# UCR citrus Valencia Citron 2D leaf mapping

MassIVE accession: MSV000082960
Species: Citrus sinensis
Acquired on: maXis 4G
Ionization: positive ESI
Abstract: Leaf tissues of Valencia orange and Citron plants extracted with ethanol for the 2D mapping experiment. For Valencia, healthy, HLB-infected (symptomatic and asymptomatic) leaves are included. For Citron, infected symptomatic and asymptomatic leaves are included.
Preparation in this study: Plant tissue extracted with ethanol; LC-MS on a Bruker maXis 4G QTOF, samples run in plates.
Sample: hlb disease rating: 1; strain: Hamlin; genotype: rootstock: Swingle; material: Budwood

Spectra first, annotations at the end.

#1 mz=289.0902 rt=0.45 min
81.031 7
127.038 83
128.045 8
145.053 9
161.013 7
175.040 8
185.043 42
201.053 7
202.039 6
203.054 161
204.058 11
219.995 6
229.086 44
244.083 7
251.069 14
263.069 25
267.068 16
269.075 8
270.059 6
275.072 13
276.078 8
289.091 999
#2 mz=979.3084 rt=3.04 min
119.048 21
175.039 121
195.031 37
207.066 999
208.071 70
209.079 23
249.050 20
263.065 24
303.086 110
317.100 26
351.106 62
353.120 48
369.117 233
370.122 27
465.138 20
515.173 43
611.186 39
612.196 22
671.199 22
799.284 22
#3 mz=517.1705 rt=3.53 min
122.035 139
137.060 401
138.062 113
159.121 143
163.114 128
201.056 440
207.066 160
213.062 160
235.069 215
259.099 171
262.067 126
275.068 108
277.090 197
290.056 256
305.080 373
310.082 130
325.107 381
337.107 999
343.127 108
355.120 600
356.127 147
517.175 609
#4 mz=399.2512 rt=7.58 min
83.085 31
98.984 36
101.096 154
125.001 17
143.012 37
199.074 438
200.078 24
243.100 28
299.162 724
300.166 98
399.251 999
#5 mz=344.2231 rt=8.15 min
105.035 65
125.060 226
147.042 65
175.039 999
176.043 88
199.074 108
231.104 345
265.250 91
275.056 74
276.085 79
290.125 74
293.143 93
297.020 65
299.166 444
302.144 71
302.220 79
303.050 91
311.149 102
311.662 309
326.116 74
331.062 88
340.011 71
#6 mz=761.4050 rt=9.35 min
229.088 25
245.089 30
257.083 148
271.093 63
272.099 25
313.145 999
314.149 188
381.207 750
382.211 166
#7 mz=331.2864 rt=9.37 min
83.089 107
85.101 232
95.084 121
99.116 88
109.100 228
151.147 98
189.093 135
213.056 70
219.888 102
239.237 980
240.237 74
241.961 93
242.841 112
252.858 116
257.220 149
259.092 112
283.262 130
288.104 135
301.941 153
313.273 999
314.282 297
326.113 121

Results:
1 (289.0902): Likely formula C10H18O8 ([M+Na]+, ion C10H18NaO8+).
Peak assignments: 81.031 = C3H6NaO+; 127.038 = C4H8NaO3+; 185.043 = C6H10NaO5+; 203.054 = C6H12NaO6+ loss of C4H6O2; 289.091 = precursor
Chance of each structure for C10H18O8 [M+Na]+: 0.50 CC(C)(OC1OC(CO)C(O)C(O)C1O)C(=O)O; 0.50 none of these
2 (979.3084): Likely formula C45H54O24 ([M+H]+, ion C45H55O24+).
Peak assignments: 175.039 = C10H7O3+; 207.066 = C11H11O4+; 303.086 = C16H15O6+; 351.106 = C17H19O8+; 353.120 = C24H17O3+; 369.117 = C17H21O9+; 515.173 = C30H27O8+
3 (517.1705): The ion is C26H29O11+.
Peak assignments: 137.060 = C8H9O2+; 201.056 = C12H9O3+; 207.066 = C11H11O4+; 213.062 = C6H13O8+; 259.099 = C15H15O4+; 305.080 = C19H13O4+; 325.107 = C19H17O5+; 337.107 = C20H17O5+; 355.120 = C20H19O6+; 356.127 = C20H20O6+•; 517.175 = precursor
4 (399.2512): Level 2: Tri(butoxyethyl)phosphate | C18H39O7P | [M+H]+ | CCCCOCCOP(=O)(OCCOCCCC)OCCOCCCC.
Peak assignments: 98.984 = H4O4P+; 101.096 = C6H13O+ (*CCOCCCC); 199.074 = C6H16O5P+; 243.100 = C8H20O6P+; 299.162 = C12H28O6P+ (*OP(=O)(OCCOCCCC)OCCOCCCC); 399.251 = precursor
5 (344.2231): The ion is C21H30NO3+.
Peak assignments: 125.060 = C7H9O2+; 175.039 = C10H7O3+; 299.166 = C19H23O3+ loss of C2H7N
6 (761.4050): The ion is C48H57O8+.
Peak assignments: 257.083 = C15H13O4+; 313.145 = C19H21O4+; 381.207 = C24H29O4+
7 (331.2864): Likely formula C19H38O4 ([M+H]+, ion C19H39O4+).
Peak assignments: 85.101 = C6H13+; 99.116 = C7H15+; 239.237 = C16H31O+ loss of C3H8O3; 313.273 = C19H37O3+ loss of H2O
